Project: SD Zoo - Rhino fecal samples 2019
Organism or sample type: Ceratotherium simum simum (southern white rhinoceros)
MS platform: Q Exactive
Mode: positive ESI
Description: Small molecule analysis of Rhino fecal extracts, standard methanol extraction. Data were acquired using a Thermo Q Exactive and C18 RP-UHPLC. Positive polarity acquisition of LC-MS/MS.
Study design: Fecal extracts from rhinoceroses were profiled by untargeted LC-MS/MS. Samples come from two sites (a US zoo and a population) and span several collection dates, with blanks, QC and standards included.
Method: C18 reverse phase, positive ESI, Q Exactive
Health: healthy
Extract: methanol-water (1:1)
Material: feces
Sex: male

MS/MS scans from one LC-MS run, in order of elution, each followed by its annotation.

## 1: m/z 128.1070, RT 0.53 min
60.0449:53[C2H6NO+ loss of C5H8] 69.0703:53[C5H9+ loss of C2H5NO] 72.0447:35[C3H6NO+ loss of C4H8] 72.0812:3[C4H10N+ loss of C3H4O] 82.0653:3[C5H8N+ loss of C2H6O] 84.0444:3[C4H6NO+ loss of C3H8] 86.0965:4[C5H12N+ loss of C2H2O] 100.0757:3[C5H10NO+ loss of C2H4] 110.0237:6 128.1070:100[C7H14NO+ (precursor)]
Result: The ion is C7H14NO+.

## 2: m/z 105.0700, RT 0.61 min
53.0392:2[C4H5+ loss of C4H4] 79.0545:22[C6H7+ loss of C2H2] 95.0493:5 97.0078:2 103.0543:16 105.0700:100[C8H9+ (precursor)]
Result: The ion is C8H9+.

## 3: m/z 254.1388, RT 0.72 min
105.0700:66[C8H9+ loss of C5H11NO4] 134.0967:16[C9H12N+ loss of C4H8O4] 171.0562:5 236.1286:100[C13H18NO3+ loss of H2O] 237.1315:12 254.1390:16[C13H20NO4+ (precursor)]
Result: Likely formula C13H19NO4 ([M+H]+, ion C13H20NO4+). Likely class: Benzene and substituted derivatives.

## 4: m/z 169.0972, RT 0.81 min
98.0601:53[C5H8NO+ loss of C3H5NO] 109.0649:6[C7H9O+ loss of CH4N2O] 123.0805:5 126.0914:100[C7H12NO+ loss of HNCO] 127.0947:4 141.1017:4[C7H13N2O+ loss of CO] 169.0975:23[C8H13N2O2+ (precursor)]
Result: The ion is C8H13N2O2+.

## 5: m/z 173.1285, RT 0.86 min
101.0712:7[C4H9N2O+ loss of C4H8O] 113.0711:67[C5H9N2O+ loss of C3H8O] 122.0194:10 132.0040:4 149.9406:4 150.0142:13 154.9419:7 155.1180:92[C8H15N2O+ loss of H2O] 156.1213:4 173.1286:100[C8H17N2O2+ (precursor)]
Result: Likely formula C8H16N2O2 ([M+H]+, ion C8H17N2O2+).
Structure candidates for C8H16N2O2 [M+H]+, most likely first: 1-(3-hydroxybutyl)-1,3-diazinan-2-one, CC(O)CCN1CCCNC1=O 21%; not listed 79%

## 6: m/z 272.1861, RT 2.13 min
58.0657:100[C3H8N+] 81.0701:16[C6H9+ loss of C8H17NO4] 84.0810:10[C5H10N+ loss of C9H16O4] 115.0393:8[C5H7O3+ loss of C9H19NO] 123.1170:33[C9H15+ loss of C5H11NO4] 140.1435:10[C9H18N+ loss of C5H8O4] 272.1860:91[C14H26NO4+ (precursor)]
Result: Likely formula C14H25NO4 ([M+H]+, ion C14H26NO4+).
Structure candidates for C14H25NO4 [M+H]+, most likely first: COC(=O)CCC(=O)OC1CC(C)(C)NC(C)(C)C1 25%; CC1(C)CC(OC(=O)CCCC(=O)O)CC(C)(C)N1 23%; CC(CC(=O)OC1CC(C)(C)NC(C)(C)C1)C(=O)O 4%; not listed 48%

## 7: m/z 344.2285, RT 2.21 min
89.0599:100[C4H9O2+] 133.0861:61[C6H13O3+] 177.1125:12[C8H17O4+ loss of C6H17NO4] 327.2026:23[C14H31O8+ loss of NH3]
Result: C14H30O8, seen as [M+NH4]+; assigned to heptaethylene glycol, OCCOCCOCCOCCOCCOCCOCCO. Likely class: Organooxygen compounds.
Structure candidates for C14H30O8 [M+NH4]+, most likely first: heptaethylene glycol, OCCOCCOCCOCCOCCOCCOCCO 95%; not listed 5%

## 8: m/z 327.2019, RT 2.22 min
89.0599:100[C4H9O2+] 107.0495:5[C7H7O+] 133.0862:53[C6H13O3+ loss of C8H18O5] 177.1122:8[C8H17O4+ loss of C6H14O4] 263.0693:5 265.0861:5 281.0818:10 309.0771:6
Result: C14H30O8, seen as [M+H]+; assigned to heptaethylene glycol, OCCOCCOCCOCCOCCOCCOCCO. Likely class: Organooxygen compounds.
Structure candidates for C14H30O8 [M+H]+, most likely first: heptaethylene glycol, OCCOCCOCCOCCOCCOCCOCCO 95%; not listed 5%

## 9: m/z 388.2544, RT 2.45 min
89.0598:100[C4H9O2+] 133.0861:61[C6H13O3+] 177.1118:17[C8H17O4+] 371.2274:22[C16H35O9+ loss of NH3]
Result: C16H34O9, seen as [M+NH4]+; assigned to Octaethylene glycol, OCCOCCOCCOCCOCCOCCOCCOCCO. Likely class: Organooxygen compounds.
Structure candidates for C16H34O9 [M+NH4]+, most likely first: Octaethylene glycol, OCCOCCOCCOCCOCCOCCOCCOCCO 90%; not listed 10%

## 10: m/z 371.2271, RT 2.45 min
89.0598:100[C4H9O2+] 133.0859:56[C6H13O3+] 177.1120:9[C8H17O4+ loss of C8H18O5]
Result: C16H34O9, seen as [M+H]+; assigned to Octaethylene glycol, OCCOCCOCCOCCOCCOCCOCCOCCO. Likely class: Organooxygen compounds.
Structure candidates for C16H34O9 [M+H]+, most likely first: Octaethylene glycol, OCCOCCOCCOCCOCCOCCOCCOCCO 92%; not listed 8%

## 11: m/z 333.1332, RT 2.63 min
123.0441:46[C7H7O2+] 145.0646:16[C10H9O+ loss of C8H12O5] 149.0598:100[C9H9O2+ loss of C9H12O4] 161.0592:10[C10H9O2+ loss of C8H12O4] 163.0397:6[C9H7O3+ loss of C9H14O3] 179.0708:8[C10H11O3+ loss of C8H10O3] 187.0752:36[C12H11O2+ loss of C6H10O4] 205.0860:19[C12H13O3+ loss of C6H8O3] 237.0899:8 241.0859:32[C15H13O3+ loss of C3H8O3] 242.0900:6 255.1033:8 279.1017:55[C18H15O3+ loss of 3 H2O] 287.0916:28[C16H15O5+ loss of C2H6O] 297.1121:73[C18H17O4+ loss of 2 H2O] 312.3876:6 315.0839:7 333.1316:6[C18H21O6+ (precursor)]
Result: The ion is C18H21O6+.

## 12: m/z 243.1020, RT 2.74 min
107.0491:19[C7H7O+ loss of C8H8O2] 123.0443:28[C7H7O2+ loss of C8H8O] 133.0648:100[C9H9O+ loss of C6H6O2] 134.0684:5 149.0599:94[C9H9O2+ loss of C6H6O] 243.1019:18[C15H15O3+ (precursor)]
Result: The ion is C15H15O3+. Likely class: Isoflavonoids.

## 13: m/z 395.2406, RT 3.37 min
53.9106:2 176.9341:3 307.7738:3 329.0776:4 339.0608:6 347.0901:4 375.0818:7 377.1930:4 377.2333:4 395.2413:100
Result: No confident match or formula.

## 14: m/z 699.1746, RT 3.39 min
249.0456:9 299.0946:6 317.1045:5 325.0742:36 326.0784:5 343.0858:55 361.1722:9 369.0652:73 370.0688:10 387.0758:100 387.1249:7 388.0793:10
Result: Unknown.

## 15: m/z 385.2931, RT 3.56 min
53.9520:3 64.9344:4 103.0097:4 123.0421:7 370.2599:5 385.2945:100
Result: Unknown.

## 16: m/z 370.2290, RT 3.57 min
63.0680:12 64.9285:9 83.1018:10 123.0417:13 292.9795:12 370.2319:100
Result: Unassigned.

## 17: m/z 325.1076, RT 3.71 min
81.0702:18[C6H9+] 95.0856:20[C7H11+] 105.0700:20[C8H9+] 107.0488:25[C7H7O+] 123.0434:19[C7H7O2+] 133.0643:21[C9H9O+ loss of C10H8O4] 137.0598:28[C8H9O2+ loss of C11H8O3] 161.0603:83[C10H9O2+ loss of C9H8O3] 201.0544:40[C12H9O3+ loss of C7H8O2] 233.0594:38[C16H9O2+ loss of C3H8O3] 237.0898:18 247.0747:19[C17H11O2+ loss of C2H6O3] 265.0865:87[C17H13O3+ loss of C2H4O2] 292.0727:43[C18H12O4+•] 293.0816:79[C18H13O4+ loss of CH4O] 297.1102:22 307.0972:100[C19H15O4+ loss of H2O] 325.1041:95[C19H17O5+ (precursor)]
Result: The ion is C19H17O5+.

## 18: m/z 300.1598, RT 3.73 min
104.9037:5 107.0490:16[C7H7O+ loss of C11H15NO2] 107.0860:8[C8H11+ loss of C10H11NO3] 119.8714:5 121.0649:100[C8H9O+ loss of C10H13NO2] 152.1071:25[C9H14NO+ loss of C9H8O2] 300.1597:30[C18H22NO3+ (precursor)]
Result: Likely formula C18H21NO3 ([M+H]+, ion C18H22NO3+).

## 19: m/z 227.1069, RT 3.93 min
90.9767:23 91.0544:35[C7H7+ loss of C8H8O2] 105.0700:54[C8H9+ loss of C7H6O2] 107.0493:25[C7H7O+ loss of C8H8O] 109.0648:9[C7H9O+ loss of C8H6O] 119.0494:93[C8H7O+ loss of C7H8O] 121.0649:7[C8H9O+ loss of C7H6O] 123.0807:8[C8H11O+ loss of C7H4O] 133.0649:100[C9H9O+ loss of C6H6O] 147.9087:5 181.1025:9 185.1184:5 209.0970:7[C15H13O+ loss of H2O] 212.0834:9 227.1068:44[C15H15O2+ (precursor)]
Result: The ion is C15H15O2+. Likely class: Stilbenes.

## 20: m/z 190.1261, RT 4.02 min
57.0704:11[C4H9+ loss of C5H11NOS] 78.0011:11[CH4NOS+ loss of C8H16] 86.0965:6[C5H12N+ loss of C4H8OS] 134.0634:29[C5H12NOS+ loss of C4H8] 148.0792:3[C6H14NOS+ loss of C3H6] 190.1261:100[C9H20NOS+ (precursor)]
Result: Likely formula C9H19NOS ([M+H]+, ion C9H20NOS+).

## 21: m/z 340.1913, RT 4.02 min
69.0704:3[C5H9+] 70.0655:3[C4H8N+] 81.0702:6[C6H9+] 84.0808:8[C5H10N+] 107.0859:3[C8H11+] 109.1010:8[C8H13+] 121.1013:6[C9H13+] 122.1040:3 123.0421:4 157.9276:3 209.0789:5 256.1086:5 269.1179:16[C17H17O3+ loss of C4H9N] 291.1389:20[C20H19O2+ loss of CH7NO] 340.1902:100[C21H26NO3+ (precursor)]
Result: The ion is best explained as C21H26NO3+.

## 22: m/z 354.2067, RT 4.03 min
70.0654:4[C4H8N+] 74.0604:2[C3H8NO+] 84.0810:7[C5H10N+] 98.0965:12[C6H12N+] 107.0859:1[C8H11+] 179.1053:1 231.9150:1 239.1051:1 254.0947:1[C16H14O3+•] 255.1016:2[C16H15O3+ loss of C6H13N] 260.1182:1 263.1066:3 269.1172:4[C17H17O3+ loss of C5H11N] 276.1136:1 291.1382:13[C20H19O2+ loss of C2H9NO] 292.1404:2 322.1807:2[C21H24NO2+ loss of CH4O] 354.2062:100[C22H28NO3+ (precursor)]
Result: The ion is C22H28NO3+.

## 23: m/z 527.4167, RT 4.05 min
100.0757:100[C5H10NO+] 171.1492:34[C9H19N2O+] 298.2375:31[C17H32NO3+] 527.4171:94[C28H55N4O5+ (precursor)]
Result: Formula C28H54N4O5 ([M+H]+), rings plus double bonds: 4. No structure assigned.

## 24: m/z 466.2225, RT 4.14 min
53.0322:5 99.9803:6 107.0492:14[C7H7O+] 109.0646:6[C7H9O+] 133.0648:100[C9H9O+] 166.9608:6 173.1325:7[C13H17+] 196.2387:7 235.9064:7 239.1074:11[C16H15O2+] 269.1899:12[C19H25O+ loss of C8H7NO5] 287.2014:11[C19H27O2+ loss of C8H5NO4] 289.2167:15 291.3268:7 337.1414:13 375.1903:8 413.1763:19[C27H25O4+ loss of 2 H2O + NH3] 427.7947:7
Result: Likely formula C27H28O6 ([M+NH4]+, ion C27H32NO6+).

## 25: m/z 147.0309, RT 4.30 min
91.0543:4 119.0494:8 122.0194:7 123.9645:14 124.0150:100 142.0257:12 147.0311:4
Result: No confident match or formula.

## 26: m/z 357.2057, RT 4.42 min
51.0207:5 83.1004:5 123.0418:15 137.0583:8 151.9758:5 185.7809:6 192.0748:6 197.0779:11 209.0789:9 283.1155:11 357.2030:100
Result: Unknown.

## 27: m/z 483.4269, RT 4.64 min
72.0811:10[C4H10N+] 114.1026:16[C5H12N3+] 115.0868:3[C5H11N2O+] 123.0416:3 149.1326:2[C11H17+] 161.1325:2[C12H17+] 377.3533:5[C24H45N2O+ loss of C3H10N2O2] 378.3375:11[C24H44NO2+ loss of C3H11N3O] 395.3631:3[C24H47N2O2+ loss of C3H8N2O] 396.3493:7[C27H44N2+•] 420.3563:11 483.4274:100[C27H55N4O3+ (precursor)]
Result: Likely formula C27H54N4O3 ([M+H]+, ion C27H55N4O3+).
Structure candidates for C27H54N4O3 [M+H]+, most likely first: N=C(N)NCCCCNC(=O)CCCCCCCCCCCCCCCCCCCCC(=O)O (in silico) 13%; CN(C)C(=N)NCCCCNC(=O)CCCCCCCCCCCCCCCCCCC(=O)O (in silico) 8%; not listed 79%

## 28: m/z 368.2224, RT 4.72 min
70.0655:4[C4H8N+] 84.0809:7[C5H10N+] 98.0967:14[C6H12N+] 123.0418:4 209.0780:2 237.1105:2 253.1227:2[C17H17O2+ loss of C6H13NO] 268.1087:2[C17H16O3+•] 274.1360:3[C20H18O+•] 283.1328:2[C18H19O3+ loss of C5H11N] 290.1297:3[C20H18O2+•] 304.1451:1 305.1542:14[C21H21O2+ loss of C2H9NO] 322.1548:2 336.1961:2[C22H26NO2+ loss of CH4O] 337.0239:1 368.2223:100[C23H30NO3+ (precursor)]
Result: Ion formula probably C23H30NO3+.

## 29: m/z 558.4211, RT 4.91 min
50.8991:5 59.0497:100[C3H7O+] 117.0912:33[C6H13O2+] 123.0416:7 175.1331:12[C9H19O3+] 221.8588:6
Result: C27H56O10, seen as [M+NH4]+; assigned to PPG (9), CC(O)COC(C)COC(C)COC(C)COC(C)COC(C)COC(C)COC(C)COC(C)CO. Likely class: Organooxygen compounds.
Structure candidates for C27H56O10 [M+NH4]+, most likely first: PPG (9), CC(O)COC(C)COC(C)COC(C)COC(C)COC(C)COC(C)COC(C)COC(C)CO 96%; not listed 4%
